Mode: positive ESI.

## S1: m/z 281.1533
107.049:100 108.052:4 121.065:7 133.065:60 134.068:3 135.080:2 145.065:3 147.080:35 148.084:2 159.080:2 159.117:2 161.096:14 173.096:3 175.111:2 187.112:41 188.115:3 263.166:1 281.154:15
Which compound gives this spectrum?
Composition C19H21O2+; not identified further. tR 3.6 min.
Peaks:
  m/z 281.154 precursor
  m/z 187.112 C13H15O+ (C6H6O lost)
  m/z 161.096 C11H13O+ (C8H8O lost)
  m/z 147.080 C10H11O+ (C9H10O lost)
  m/z 133.065 C9H9O+ (C10H12O lost)
  m/z 121.065 C8H9O+ (C11H12O lost)
  m/z 107.049 C7H7O+ (C12H14O lost)

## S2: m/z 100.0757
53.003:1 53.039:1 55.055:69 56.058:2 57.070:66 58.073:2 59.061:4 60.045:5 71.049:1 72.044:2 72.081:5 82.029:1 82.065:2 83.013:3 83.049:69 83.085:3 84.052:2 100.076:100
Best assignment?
Composition C5H10NO+; not identified further. tR 3.6 min.
Peaks:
  m/z 100.076 precursor
  m/z 83.049 C5H7O+ (NH3 lost)
  m/z 72.081 C4H10N+ (CO lost)
  m/z 60.045 C2H6NO+ (C3H4 lost)
  m/z 57.070 C4H9+ (HNCO lost)
  m/z 55.055 C4H7+ (CH3NO lost)

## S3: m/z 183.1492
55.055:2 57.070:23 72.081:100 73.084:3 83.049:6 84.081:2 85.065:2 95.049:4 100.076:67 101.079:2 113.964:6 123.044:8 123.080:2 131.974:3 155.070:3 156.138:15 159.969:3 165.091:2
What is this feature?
Composition C10H19N2O+; not identified further. tR 3.6 min.
Peaks:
  m/z 156.138 C9H18NO+ (HCN lost)
  m/z 100.076 C5H10NO+ (C5H9N lost)
  m/z 95.049 C6H7O+ (C4H12N2 lost)
  m/z 83.049 C5H7O+ (C5H12N2 lost)
  m/z 72.081 C4H10N+ (C6H9NO lost)
  m/z 57.070 C4H9+ (C6H10N2O lost)

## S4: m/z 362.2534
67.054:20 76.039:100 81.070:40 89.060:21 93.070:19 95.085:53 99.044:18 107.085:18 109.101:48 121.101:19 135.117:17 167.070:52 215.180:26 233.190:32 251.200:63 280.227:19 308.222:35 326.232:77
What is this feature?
Composition C18H36NO6+; not identified further. tR 3.6 min.
Peaks:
  m/z 326.232 C18H32NO4+ (2 H2O lost)
  m/z 308.222 C18H30NO3+ (3 H2O lost)
  m/z 280.227 C17H30NO2+ (CH6O4 lost)
  m/z 251.200 C16H27O2+ (C2H9NO4 lost)
  m/z 233.190 C16H25O+ (C2H11NO5 lost)
  m/z 215.180 C16H23+ (C2H13NO6 lost)
  m/z 167.070 C9H11O3+ (C9H25NO3 lost)
  m/z 135.117 C10H15+
  m/z 121.101 C9H13+
  m/z 109.101 C8H13+
  m/z 107.085 C8H11+
  m/z 99.044 C5H7O2+
  m/z 95.085 C7H11+
  m/z 93.070 C7H9+
  m/z 89.060 C4H9O2+
  m/z 81.070 C6H9+
  m/z 76.039 C2H6NO2+
  m/z 67.054 C5H7+

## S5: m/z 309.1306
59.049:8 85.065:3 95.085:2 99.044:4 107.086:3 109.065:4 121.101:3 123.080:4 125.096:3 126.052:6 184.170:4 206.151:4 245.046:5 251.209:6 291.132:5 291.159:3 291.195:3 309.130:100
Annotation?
Composition C14H22NaO6+; not identified further. This ion alone may not settle the call. tR 3.6 min.
Peaks:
  m/z 309.130 precursor
  m/z 125.096 C8H13O+ (C6H9NaO5 lost)
  m/z 123.080 C8H11O+ (C6H11NaO5 lost)
  m/z 121.101 C9H13+ (C5H9NaO6 lost)
  m/z 109.065 C7H9O+
  m/z 107.086 C8H11+
  m/z 99.044 C5H7O2+
  m/z 95.085 C7H11+
  m/z 85.065 C5H9O+
  m/z 59.049 C3H7O+

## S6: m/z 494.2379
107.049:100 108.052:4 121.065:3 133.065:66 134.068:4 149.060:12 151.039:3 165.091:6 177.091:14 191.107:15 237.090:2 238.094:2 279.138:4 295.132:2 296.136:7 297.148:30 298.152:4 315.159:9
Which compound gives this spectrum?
[M+NH4]+, C25H32O9, O=C(CCc1ccc(O)cc1)CC(CCc1ccc(O)cc1)OC1OC(CO)C(O)C(O)C1O, 1,7-bis(4-hydroxyphenyl)-5-[(2R,3R,4S,5S,6R)-3,4,5-trihydroxy-6-(hydroxymethyl)oxan-2-yl]oxyheptan-3-one [level 2] No standard was run, so an isomer is possible. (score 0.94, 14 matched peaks). tR 3.6 min.
Peaks:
  m/z 315.159 C19H23O4+ (C6H13NO5 lost)
  m/z 297.148 C19H21O3+ (C6H15NO6 lost)
  m/z 191.107 C12H15O2+
  m/z 177.091 C11H13O2+
  m/z 165.091 C10H13O2+
  m/z 149.060 C9H9O2+
  m/z 133.065 C9H9O+
  m/z 121.065 C8H9O+
  m/z 107.049 C7H7O+

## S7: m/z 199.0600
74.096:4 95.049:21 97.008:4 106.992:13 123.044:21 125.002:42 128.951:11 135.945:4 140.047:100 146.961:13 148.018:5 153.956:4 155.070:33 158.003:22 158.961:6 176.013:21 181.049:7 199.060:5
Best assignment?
Ion C9H11O5+, likely [M+H]+ of C9H10O5; structure open. Class: Benzene and substituted derivatives. tR 3.7 min.
Peaks:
  m/z 199.060 precursor
  m/z 181.049 C9H9O4+ (H2O lost)
  m/z 155.070 C8H11O3+ (CO2 lost)
  m/z 140.047 C7H8O3+•
  m/z 123.044 C7H7O2+ (C2H4O3 lost)
  m/z 95.049 C6H7O+ (C3H4O4 lost)
Possible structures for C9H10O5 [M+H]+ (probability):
  Syringic acid, COc1cc(C(=O)O)cc(OC)c1O (0.30)
  3-Hydroxy-4,5-dimethoxybenzoic acid, COc1cc(C(=O)O)cc(O)c1OC (0.24)
  something else (0.46)

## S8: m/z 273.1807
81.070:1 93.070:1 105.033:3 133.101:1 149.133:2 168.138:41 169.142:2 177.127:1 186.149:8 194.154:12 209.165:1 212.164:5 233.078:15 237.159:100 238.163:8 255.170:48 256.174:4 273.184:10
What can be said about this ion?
Best ion formula, uncertain: C13H25N2O4+. tR 3.7 min.
Peaks:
  m/z 255.170 C13H23N2O3+ (H2O lost)
  m/z 237.159 C13H21N2O2+ (2 H2O lost)
  m/z 212.164 C12H22NO2+ (CH3NO2 lost)
  m/z 194.154 C12H20NO+ (CH5NO3 lost)
  m/z 186.149 C10H20NO2+ (C3H5NO2 lost)
  m/z 168.138 C10H18NO+ (C3H7NO3 lost)

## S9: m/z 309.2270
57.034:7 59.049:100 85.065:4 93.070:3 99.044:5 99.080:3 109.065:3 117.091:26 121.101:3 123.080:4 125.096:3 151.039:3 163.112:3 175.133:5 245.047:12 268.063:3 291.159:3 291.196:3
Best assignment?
Ion C15H33O6+, likely [M+H]+ of C15H32O6; structure open. tR 3.7 min.
Peaks:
  m/z 175.133 C9H19O3+ (C6H14O3 lost)
  m/z 117.091 C6H13O2+ (C9H20O4 lost)
  m/z 99.044 C5H7O2+
  m/z 85.065 C5H9O+
  m/z 59.049 C3H7O+
  m/z 57.034 C3H5O+
Possible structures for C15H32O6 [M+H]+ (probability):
  PPG (5), CC(O)COC(C)COC(C)COC(C)COC(C)CO (0.12)
  something else (0.88)

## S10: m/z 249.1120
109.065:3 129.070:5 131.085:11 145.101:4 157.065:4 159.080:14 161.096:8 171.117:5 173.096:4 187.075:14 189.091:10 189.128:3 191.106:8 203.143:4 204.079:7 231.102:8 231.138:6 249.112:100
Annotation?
Composition C14H17O4+; not identified further. tR 3.7 min.
Peaks:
  m/z 249.112 precursor
  m/z 231.102 C14H15O3+ (H2O lost)
  m/z 204.079 C12H12O3+•
  m/z 191.106 C12H15O2+ (C2H2O2 lost)
  m/z 189.091 C12H13O2+ (C2H4O2 lost)
  m/z 187.075 C12H11O2+ (C2H6O2 lost)
  m/z 173.096 C12H13O+ (C2H4O3 lost)
  m/z 171.117 C13H15+ (CH2O4 lost)
  m/z 161.096 C11H13O+ (C3H4O3 lost)
  m/z 159.080 C11H11O+ (C3H6O3 lost)
  m/z 157.065 C11H9O+ (C3H8O3 lost)
  m/z 145.101 C11H13+ (C3H4O4 lost)
  m/z 131.085 C10H11+ (C4H6O4 lost)
  m/z 129.070 C10H9+ (C4H8O4 lost)
  m/z 109.065 C7H9O+ (C7H8O3 lost)

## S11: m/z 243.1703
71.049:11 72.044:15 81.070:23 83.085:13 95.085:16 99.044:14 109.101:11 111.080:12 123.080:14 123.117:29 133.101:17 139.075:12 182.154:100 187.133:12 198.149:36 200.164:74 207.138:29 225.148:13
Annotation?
Ion C12H23N2O3+, likely [M+H]+ of C12H22N2O3; structure open. tR 3.7 min.
Peaks:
  m/z 200.164 C11H22NO2+ (HNCO lost)
  m/z 198.149 C11H20NO2+ (CH3NO lost)
  m/z 187.133 C10H19O3+ (C2H4N2 lost)
  m/z 182.154 C11H20NO+ (CH3NO2 lost)
  m/z 139.075 C8H11O2+ (C4H12N2O lost)
  m/z 133.101 C10H13+ (C2H10N2O3 lost)
  m/z 123.117 C9H15+ (C3H8N2O3 lost)
  m/z 123.080 C8H11O+ (C4H12N2O2 lost)
  m/z 111.080 C7H11O+ (C5H12N2O2 lost)
  m/z 109.101 C8H13+ (C4H10N2O3 lost)
  m/z 99.044 C5H7O2+ (C7H16N2O lost)
  m/z 95.085 C7H11+ (C5H12N2O3 lost)
  m/z 83.085 C6H11+ (C6H12N2O3 lost)
  m/z 81.070 C6H9+ (C6H14N2O3 lost)
  m/z 72.044 C3H6NO+ (C9H17NO2 lost)
  m/z 71.049 C4H7O+ (C8H16N2O2 lost)

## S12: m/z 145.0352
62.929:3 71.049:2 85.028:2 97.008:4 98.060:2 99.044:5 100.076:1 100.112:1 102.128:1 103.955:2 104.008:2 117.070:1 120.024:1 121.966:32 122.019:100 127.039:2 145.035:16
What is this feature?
No annotation. tR 3.7 min.

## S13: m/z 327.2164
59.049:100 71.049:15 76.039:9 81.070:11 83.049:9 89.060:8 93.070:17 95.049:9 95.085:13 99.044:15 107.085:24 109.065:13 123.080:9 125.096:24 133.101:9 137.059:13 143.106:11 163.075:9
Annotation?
Ion C18H31O5+, likely [M+H]+ of C18H30O5; structure open. tR 3.8 min.
Peaks:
  m/z 163.075 C10H11O2+ (C8H20O3 lost)
  m/z 143.106 C8H15O2+ (C10H16O3 lost)
  m/z 137.059 C8H9O2+ (C10H22O3 lost)
  m/z 133.101 C10H13+ (C8H18O5 lost)
  m/z 125.096 C8H13O+
  m/z 123.080 C8H11O+
  m/z 109.065 C7H9O+
  m/z 107.085 C8H11+
  m/z 99.044 C5H7O2+
  m/z 95.085 C7H11+
  m/z 95.049 C6H7O+
  m/z 93.070 C7H9+
  m/z 83.049 C5H7O+
  m/z 81.070 C6H9+
  m/z 71.049 C4H7O+
  m/z 59.049 C3H7O+

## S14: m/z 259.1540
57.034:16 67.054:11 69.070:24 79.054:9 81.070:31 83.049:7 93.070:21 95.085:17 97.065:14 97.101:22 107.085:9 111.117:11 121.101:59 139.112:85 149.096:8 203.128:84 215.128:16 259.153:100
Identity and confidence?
Best ion formula, uncertain: C13H23O5+. tR 3.8 min.
Peaks:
  m/z 259.153 precursor
  m/z 215.128 C11H19O4+ (C2H4O lost)
  m/z 203.128 C10H19O4+ (C3H4O lost)
  m/z 149.096 C10H13O+ (C3H10O4 lost)
  m/z 139.112 C9H15O+ (C4H8O4 lost)
  m/z 121.101 C9H13+ (C4H10O5 lost)
  m/z 111.117 C8H15+ (C5H8O5 lost)
  m/z 107.085 C8H11+ (C5H12O5 lost)
  m/z 97.101 C7H13+ (C6H10O5 lost)
  m/z 97.065 C6H9O+ (C7H14O4 lost)
  m/z 95.085 C7H11+ (C6H12O5 lost)
  m/z 93.070 C7H9+ (C6H14O5 lost)
  m/z 83.049 C5H7O+ (C8H16O4 lost)
  m/z 81.070 C6H9+ (C7H14O5 lost)
  m/z 79.054 C6H7+ (C7H16O5 lost)
  m/z 69.070 C5H9+ (C8H14O5 lost)
  m/z 67.054 C5H7+ (C8H16O5 lost)
  m/z 57.034 C3H5O+
Possible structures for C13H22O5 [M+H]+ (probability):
  10-(oxiran-2-ylmethoxy)-10-oxodecanoic acid, O=C(O)CCCCCCCCC(=O)OCC1CO1 (0.25)
  something else (0.75)

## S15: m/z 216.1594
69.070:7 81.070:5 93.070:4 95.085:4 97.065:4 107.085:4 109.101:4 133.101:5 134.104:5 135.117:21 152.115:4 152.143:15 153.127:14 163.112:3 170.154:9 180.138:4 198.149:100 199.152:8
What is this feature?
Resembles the [M+H]+ spectrum of a known compound (CCCC(C)CC(CN)CC(=O)O, m/z 188.1645); the precursor differs by +CO. Ion C11H22NO3+, neutral C11H21NO3. The scaffold is a hypothesis. tR 3.8 min.
Peaks:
  m/z 198.149 C11H20NO2+ (H2O lost)
  m/z 180.138 C11H18NO+ (2 H2O lost)
  m/z 170.154 C10H20NO+ (CH2O2 lost)
  m/z 163.112 C11H15O+ (2 H2O + NH3 lost)
  m/z 153.127 C10H17O+ (CH5NO2 lost)
  m/z 152.143 C10H18N+ (CH2O2 + H2O lost)
  m/z 135.117 C10H15+ (CH7NO3 lost)
  m/z 109.101 C8H13+ (C3H9NO3 lost)
  m/z 107.085 C8H11+ (C3H11NO3 lost)
  m/z 97.065 C6H9O+ (C5H13NO2 lost)
  m/z 95.085 C7H11+ (C4H11NO3 lost)
  m/z 93.070 C7H9+ (C4H13NO3 lost)
  m/z 81.070 C6H9+ (C5H13NO3 lost)
  m/z 69.070 C5H9+ (C6H13NO3 lost)

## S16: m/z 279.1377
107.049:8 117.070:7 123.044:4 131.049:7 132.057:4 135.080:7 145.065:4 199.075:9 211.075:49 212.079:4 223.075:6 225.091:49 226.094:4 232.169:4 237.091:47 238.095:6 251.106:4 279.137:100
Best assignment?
Composition C19H19O2+; not identified further. tR 3.8 min.
Peaks:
  m/z 279.137 precursor
  m/z 251.106 C17H15O2+ (C2H4 lost)
  m/z 237.091 C16H13O2+ (C3H6 lost)
  m/z 225.091 C15H13O2+ (C4H6 lost)
  m/z 223.075 C15H11O2+ (C4H8 lost)
  m/z 211.075 C14H11O2+ (C5H8 lost)
  m/z 199.075 C13H11O2+ (C6H8 lost)
  m/z 145.065 C10H9O+ (C9H10O lost)
  m/z 135.080 C9H11O+ (C10H8O lost)
  m/z 131.049 C9H7O+ (C10H12O lost)
  m/z 123.044 C7H7O2+ (C12H12 lost)
  m/z 117.070 C9H9+ (C10H10O2 lost)
  m/z 107.049 C7H7O+ (C12H12O lost)

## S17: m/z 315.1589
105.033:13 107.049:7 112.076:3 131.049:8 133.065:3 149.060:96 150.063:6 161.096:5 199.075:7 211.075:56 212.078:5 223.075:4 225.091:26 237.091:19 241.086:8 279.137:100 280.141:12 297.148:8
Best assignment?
Composition C19H23O4+; not identified further. tR 3.8 min.
Peaks:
  m/z 297.148 C19H21O3+ (H2O lost)
  m/z 279.137 C19H19O2+ (2 H2O lost)
  m/z 241.086 C15H13O3+ (C4H10O lost)
  m/z 237.091 C16H13O2+ (C3H10O2 lost)
  m/z 225.091 C15H13O2+ (C4H10O2 lost)
  m/z 211.075 C14H11O2+ (C5H12O2 lost)
  m/z 199.075 C13H11O2+ (C6H12O2 lost)
  m/z 161.096 C11H13O+ (C8H10O3 lost)
  m/z 149.060 C9H9O2+ (C10H14O2 lost)
  m/z 131.049 C9H7O+ (C10H16O3 lost)
  m/z 107.049 C7H7O+
  m/z 105.033 C7H5O+

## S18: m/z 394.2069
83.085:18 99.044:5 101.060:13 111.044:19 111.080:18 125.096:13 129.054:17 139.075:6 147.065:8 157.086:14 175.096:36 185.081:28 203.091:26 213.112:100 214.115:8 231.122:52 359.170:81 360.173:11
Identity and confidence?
Ion C17H32NO9+, likely [M+NH4]+ of C17H28O9; structure open. tR 3.9 min.
Peaks:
  m/z 359.170 C17H27O8+ (H2O + NH3 lost)
  m/z 231.122 C11H19O5+ (C6H13NO4 lost)
  m/z 213.112 C11H17O4+ (C6H15NO5 lost)
  m/z 203.091 C9H15O5+ (C8H17NO4 lost)
  m/z 185.081 C9H13O4+
  m/z 175.096 C8H15O4+
  m/z 157.086 C8H13O3+
  m/z 147.065 C6H11O4+
  m/z 139.075 C8H11O2+
  m/z 129.054 C6H9O3+
  m/z 125.096 C8H13O+
  m/z 111.080 C7H11O+
  m/z 111.044 C6H7O2+
  m/z 101.060 C5H9O2+
  m/z 99.044 C5H7O2+
  m/z 83.085 C6H11+

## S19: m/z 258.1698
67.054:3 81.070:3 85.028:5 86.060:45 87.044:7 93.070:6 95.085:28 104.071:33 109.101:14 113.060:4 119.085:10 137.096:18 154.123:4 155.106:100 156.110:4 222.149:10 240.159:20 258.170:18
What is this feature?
Ion C13H24NO4+, likely [M+H]+ of C13H23NO4; structure open. tR 3.9 min.
Peaks:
  m/z 258.170 precursor
  m/z 240.159 C13H22NO3+ (H2O lost)
  m/z 222.149 C13H20NO2+ (2 H2O lost)
  m/z 155.106 C9H15O2+ (C4H9NO2 lost)
  m/z 154.123 C9H16NO+ (C4H8O3 lost)
  m/z 137.096 C9H13O+ (C4H11NO3 lost)
  m/z 119.085 C9H11+ (C4H13NO4 lost)
  m/z 109.101 C8H13+ (C5H11NO4 lost)
  m/z 104.071 C4H10NO2+ (C9H14O2 lost)
  m/z 95.085 C7H11+ (C6H13NO4 lost)
  m/z 93.070 C7H9+ (C6H15NO4 lost)
  m/z 87.044 C4H7O2+ (C9H17NO2 lost)
  m/z 86.060 C4H8NO+ (C9H16O3 lost)
  m/z 85.028 C4H5O2+ (C9H19NO2 lost)

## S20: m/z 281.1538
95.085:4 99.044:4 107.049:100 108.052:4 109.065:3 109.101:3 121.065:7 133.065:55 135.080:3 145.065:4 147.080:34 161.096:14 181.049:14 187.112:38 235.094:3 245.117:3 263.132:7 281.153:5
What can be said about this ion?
Composition C19H21O2+; not identified further. tR 3.9 min.
Peaks:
  m/z 281.153 precursor
  m/z 187.112 C13H15O+ (C6H6O lost)
  m/z 161.096 C11H13O+ (C8H8O lost)
  m/z 147.080 C10H11O+ (C9H10O lost)
  m/z 133.065 C9H9O+ (C10H12O lost)
  m/z 121.065 C8H9O+ (C11H12O lost)
  m/z 107.049 C7H7O+ (C12H14O lost)
  m/z 99.044 C5H7O2+ (C14H14 lost)
  m/z 95.085 C7H11+ (C12H10O2 lost)

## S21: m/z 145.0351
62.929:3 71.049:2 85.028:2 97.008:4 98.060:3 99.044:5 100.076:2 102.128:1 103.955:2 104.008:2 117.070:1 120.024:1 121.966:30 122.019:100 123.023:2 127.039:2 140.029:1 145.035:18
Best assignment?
No annotation. tR 3.9 min.

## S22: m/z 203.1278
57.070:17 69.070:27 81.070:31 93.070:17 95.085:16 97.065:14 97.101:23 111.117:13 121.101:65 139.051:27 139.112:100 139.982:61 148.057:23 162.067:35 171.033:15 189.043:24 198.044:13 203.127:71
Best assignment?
Ion C10H19O4+, likely [M+H]+ of C10H18O4; structure open. tR 3.9 min.
Peaks:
  m/z 203.127 precursor
  m/z 139.112 C9H15O+ (CH2O2 + H2O lost)
  m/z 121.101 C9H13+ (CH6O4 lost)
  m/z 111.117 C8H15+ (C2H4O4 lost)
  m/z 97.101 C7H13+ (C3H6O4 lost)
  m/z 97.065 C6H9O+ (C4H10O3 lost)
  m/z 95.085 C7H11+ (C3H8O4 lost)
  m/z 93.070 C7H9+ (C3H10O4 lost)
  m/z 81.070 C6H9+ (C4H10O4 lost)
  m/z 69.070 C5H9+ (C5H10O4 lost)
  m/z 57.070 C4H9+ (C6H10O4 lost)

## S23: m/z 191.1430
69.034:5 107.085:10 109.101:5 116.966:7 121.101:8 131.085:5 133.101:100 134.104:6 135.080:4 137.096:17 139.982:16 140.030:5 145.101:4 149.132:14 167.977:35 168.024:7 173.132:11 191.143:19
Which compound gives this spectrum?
Composition C13H19O+; not identified further. tR 4.0 min.
Peaks:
  m/z 191.143 precursor
  m/z 173.132 C13H17+ (H2O lost)
  m/z 149.132 C11H17+ (C2H2O lost)
  m/z 145.101 C11H13+ (C2H6O lost)
  m/z 137.096 C9H13O+ (C4H6 lost)
  m/z 133.101 C10H13+ (C3H6O lost)
  m/z 131.085 C10H11+ (C3H8O lost)
  m/z 121.101 C9H13+ (C4H6O lost)
  m/z 109.101 C8H13+ (C5H6O lost)
  m/z 107.085 C8H11+ (C5H8O lost)
  m/z 69.034 C4H5O+ (C9H14 lost)

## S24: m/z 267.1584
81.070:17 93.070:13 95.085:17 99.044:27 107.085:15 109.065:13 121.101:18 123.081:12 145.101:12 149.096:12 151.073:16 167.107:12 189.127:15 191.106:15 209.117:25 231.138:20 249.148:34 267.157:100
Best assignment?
No confident match or formula. tR 4.0 min.

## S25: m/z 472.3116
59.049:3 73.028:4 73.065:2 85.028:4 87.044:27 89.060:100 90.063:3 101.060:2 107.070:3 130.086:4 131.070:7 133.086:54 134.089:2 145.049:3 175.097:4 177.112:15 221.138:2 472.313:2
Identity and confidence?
Ion C21H46NO10+, likely [M+NH4]+ of C21H42O10; structure open. tR 4.0 min.
Peaks:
  m/z 472.313 precursor
  m/z 177.112 C8H17O4+
  m/z 175.097 C8H15O4+
  m/z 133.086 C6H13O3+
  m/z 131.070 C6H11O3+
  m/z 89.060 C4H9O2+
  m/z 87.044 C4H7O2+
Possible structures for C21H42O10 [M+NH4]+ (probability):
  C=C(C)OCCOCCOCCOCCOCCOCCOCCOCCOCCO (in silico) (0.08)
  CC1(C)OCCOCCOCCOCCOCCOCCOCCOCCOCCO1 (in silico) (0.04)
  something else (0.88)

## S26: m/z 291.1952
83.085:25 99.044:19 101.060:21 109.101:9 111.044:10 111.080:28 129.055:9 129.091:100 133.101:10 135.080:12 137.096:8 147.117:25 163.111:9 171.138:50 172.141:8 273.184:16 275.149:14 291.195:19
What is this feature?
Composition C18H27O3+; not identified further. tR 4.0 min.
Peaks:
  m/z 291.195 precursor
  m/z 273.184 C18H25O2+ (H2O lost)
  m/z 171.138 C10H19O2+ (C8H8O lost)
  m/z 163.111 C11H15O+ (C7H12O2 lost)
  m/z 147.117 C11H15+ (C7H12O3 lost)
  m/z 137.096 C9H13O+ (C9H14O2 lost)
  m/z 135.080 C9H11O+ (C9H16O2 lost)
  m/z 133.101 C10H13+ (C8H14O3 lost)
  m/z 129.091 C7H13O2+ (C11H14O lost)
  m/z 129.055 C6H9O3+ (C12H18 lost)
  m/z 111.080 C7H11O+ (C11H16O2 lost)
  m/z 111.044 C6H7O2+ (C12H20O lost)
  m/z 109.101 C8H13+ (C10H14O3 lost)
  m/z 101.060 C5H9O2+ (C13H18O lost)
  m/z 99.044 C5H7O2+ (C13H20O lost)
  m/z 83.085 C6H11+

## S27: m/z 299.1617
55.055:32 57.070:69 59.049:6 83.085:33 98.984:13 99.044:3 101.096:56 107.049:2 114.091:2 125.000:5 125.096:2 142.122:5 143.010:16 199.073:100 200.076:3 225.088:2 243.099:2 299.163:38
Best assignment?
Neutral formula C12H27O6P ([M+H]+); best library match Bis(2-butoxyethyl) hydrogen phosphate, SMILES CCCCOCCOP(=O)(O)OCCOCCCC. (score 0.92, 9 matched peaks). tR 4.0 min.
Peaks:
  m/z 299.163 precursor
  m/z 243.099 C8H20O6P+ (C4H8 lost)
  m/z 199.073 C6H16O5P+ (C6H12O lost)
  m/z 143.010 C2H8O5P+ (C10H20O lost)
  m/z 101.096 C6H13O+ (C6H15O5P lost)
  m/z 98.984 H4O4P+
  m/z 83.085 C6H11+
  m/z 59.049 C3H7O+
  m/z 57.070 C4H9+
  m/z 55.055 C4H7+

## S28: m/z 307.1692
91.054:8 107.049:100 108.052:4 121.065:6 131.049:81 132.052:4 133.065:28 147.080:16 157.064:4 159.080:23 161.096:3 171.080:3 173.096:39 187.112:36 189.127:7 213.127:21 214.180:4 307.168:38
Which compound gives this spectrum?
Composition C21H23O2+; not identified further. tR 4.0 min.
Peaks:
  m/z 307.168 precursor
  m/z 213.127 C15H17O+ (C6H6O lost)
  m/z 189.127 C13H17O+ (C8H6O lost)
  m/z 187.112 C13H15O+ (C8H8O lost)
  m/z 173.096 C12H13O+ (C9H10O lost)
  m/z 159.080 C11H11O+ (C10H12O lost)
  m/z 147.080 C10H11O+ (C11H12O lost)
  m/z 133.065 C9H9O+ (C12H14O lost)
  m/z 131.049 C9H7O+ (C12H16O lost)
  m/z 121.065 C8H9O+ (C13H14O lost)
  m/z 107.049 C7H7O+
  m/z 91.054 C7H7+

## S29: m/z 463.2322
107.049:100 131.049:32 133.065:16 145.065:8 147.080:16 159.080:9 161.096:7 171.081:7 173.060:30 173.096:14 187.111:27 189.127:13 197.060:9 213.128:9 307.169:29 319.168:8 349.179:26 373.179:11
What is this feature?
[M+H]+ of C25H34O8. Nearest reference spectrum 2-[1,7-bis(4-hydroxyphenyl)heptan-3-yloxy]-6-(hydroxymethyl)oxane-3,4,5-triol, OCC1OC(OC(CCCCc2ccc(O)cc2)CCc2ccc(O)cc2)C(O)C(O)C1O; the fit is partial, so an isomer is as likely. tR 4.0 min.
Peaks:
  m/z 373.179 C25H25O3+ (H10O5 lost)
  m/z 349.179 C23H25O3+ (C2H10O5 lost)
  m/z 319.168 C22H23O2+ (C3H12O6 lost)
  m/z 213.128 C15H17O+
  m/z 197.060 C13H9O2+
  m/z 189.127 C13H17O+
  m/z 187.111 C13H15O+
  m/z 173.096 C12H13O+
  m/z 173.060 C11H9O2+
  m/z 171.081 C12H11O+
  m/z 161.096 C11H13O+
  m/z 159.080 C11H11O+
  m/z 147.080 C10H11O+
  m/z 145.065 C10H9O+
  m/z 133.065 C9H9O+
  m/z 131.049 C9H7O+
  m/z 107.049 C7H7O+

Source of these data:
MS platform: Q Exactive
Study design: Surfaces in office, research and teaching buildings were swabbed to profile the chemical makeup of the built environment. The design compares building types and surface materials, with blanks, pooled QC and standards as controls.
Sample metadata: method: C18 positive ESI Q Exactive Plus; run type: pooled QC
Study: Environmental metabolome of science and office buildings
